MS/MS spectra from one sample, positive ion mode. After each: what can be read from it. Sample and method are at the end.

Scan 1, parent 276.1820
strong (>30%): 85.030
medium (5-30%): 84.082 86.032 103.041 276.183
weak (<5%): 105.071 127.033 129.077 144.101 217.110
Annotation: Fragments are those of a acylcarnitine. Mass fits CAR 6:0;O, C13H25NO5, as [M+H]+. RT 135 s.
Peak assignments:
- 276.183 = C13H26NO5+ (precursor)
- 217.110 = C10H17O5+ (C3H9N lost)
- 103.041 = C4H7O3+
- 85.030 = C4H5O2+
- 84.082 = C5H10N+

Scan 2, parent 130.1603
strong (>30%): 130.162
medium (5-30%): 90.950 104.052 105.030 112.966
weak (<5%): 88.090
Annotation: Not annotated. RT 139 s.

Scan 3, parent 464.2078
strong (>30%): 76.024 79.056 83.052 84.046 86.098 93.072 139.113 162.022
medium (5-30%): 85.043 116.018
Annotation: Composition C19H34N3O8S+; not identified further. (p = 0.99). RT 144 s.
Peak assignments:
- 139.113 = C9H15O+
- 116.018 = C4H6NOS+
- 93.072 = C7H9+
- 86.098 = C5H12N+
- 84.046 = C4H6NO+
- 83.052 = C5H7O+
- 79.056 = C6H7+
- 76.024 = C2H6NS+

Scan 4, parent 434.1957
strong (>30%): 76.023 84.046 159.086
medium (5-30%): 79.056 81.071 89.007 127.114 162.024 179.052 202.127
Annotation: C18H32N3O7S+; most likely C18H31N3O7S as [M+H]+. No structure assigned. Likely class: Carboxylic acids and derivatives. (p = 0.97). RT 149 s.
Peak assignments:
- 162.024 = C5H8NO3S+
- 159.086 = C8H15OS+
- 127.114 = C8H15O+
- 89.007 = C3H5OS+
- 84.046 = C4H6NO+
- 81.071 = C6H9+
- 79.056 = C6H7+
- 76.023 = C2H6NS+
Possible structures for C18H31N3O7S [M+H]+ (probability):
- CCCCCC(=O)CCSCC(NC(=O)CCC(N)C(=O)O)C(=O)NCC(=O)O (in silico) 0.15
- CCCCCC(CC=O)SCC(NC(=O)CCC(N)C(=O)O)C(=O)NCC(=O)O 0.11
- something else 0.74

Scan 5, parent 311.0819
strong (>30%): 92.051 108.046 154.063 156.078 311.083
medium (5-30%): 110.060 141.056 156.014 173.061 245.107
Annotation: C12H14N4O4S, [M+H]+: Sulfadimethoxine or an isomer (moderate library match). COc1cc(NS(=O)(=O)c2ccc(N)cc2)nc(OC)n1. RT 154 s.
Peak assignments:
- 311.083 = C12H15N4O4S+ (precursor)
- 245.107 = C12H13N4O2+ (H2O2S lost)
- 156.078 = C6H10N3O2+
- 156.014 = C6H6NO2S+
- 154.063 = C6H8N3O2+
- 141.056 = C7H9O3+
- 108.046 = C6H6NO+
- 92.051 = C6H6N+

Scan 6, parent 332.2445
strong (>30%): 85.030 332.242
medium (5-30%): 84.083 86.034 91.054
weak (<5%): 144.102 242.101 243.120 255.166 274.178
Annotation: Lipid: CAR 10:0;O (C17H33NO5, [M+H]+). Only the carbons, unsaturation and extra oxygens of the chain are known. RT 156 s.
Peak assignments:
- 144.102 = C7H14NO2+
- 91.054 = C7H7+
- 85.030 = C4H5O2+
- 84.083 = C5H10N+

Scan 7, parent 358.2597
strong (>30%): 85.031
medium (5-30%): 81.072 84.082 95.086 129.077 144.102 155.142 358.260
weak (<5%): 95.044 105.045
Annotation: Lipid: CAR 12:1;O (C19H35NO5, [M+H]+). RT 161 s.
Peak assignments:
- 358.260 = C19H36NO5+ (precursor)
- 144.102 = C7H14NO2+
- 95.086 = C7H11+
- 85.031 = C4H5O2+
- 84.082 = C5H10N+
- 81.072 = C6H9+

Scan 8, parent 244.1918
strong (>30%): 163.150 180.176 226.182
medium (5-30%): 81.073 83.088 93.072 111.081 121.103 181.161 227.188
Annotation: C13H26NO3+; most likely C13H25NO3 as [M+H]+. No structure assigned. (p = 0.93). RT 164 s.
Peak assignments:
- 226.182 = C13H24NO2+ (H2O lost)
- 181.161 = C12H21O+ (CH5NO2 lost)
- 180.176 = C12H22N+ (CH2O2 + H2O lost)
- 163.150 = C12H19+ (CH7NO3 lost)
- 121.103 = C9H13+
- 111.081 = C7H11O+
- 93.072 = C7H9+
- 83.088 = C6H11+
Possible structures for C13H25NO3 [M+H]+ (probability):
- 13-amino-13-oxotridecanoic acid, NC(=O)CCCCCCCCCCCC(=O)O (in silico) 0.21
- something else 0.79

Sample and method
Organism or sample type: Mus musculus
Acquired on: maXis
Preparation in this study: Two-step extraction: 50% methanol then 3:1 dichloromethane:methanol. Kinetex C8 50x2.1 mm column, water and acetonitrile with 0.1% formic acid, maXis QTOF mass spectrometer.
Material: heart tissue
Health: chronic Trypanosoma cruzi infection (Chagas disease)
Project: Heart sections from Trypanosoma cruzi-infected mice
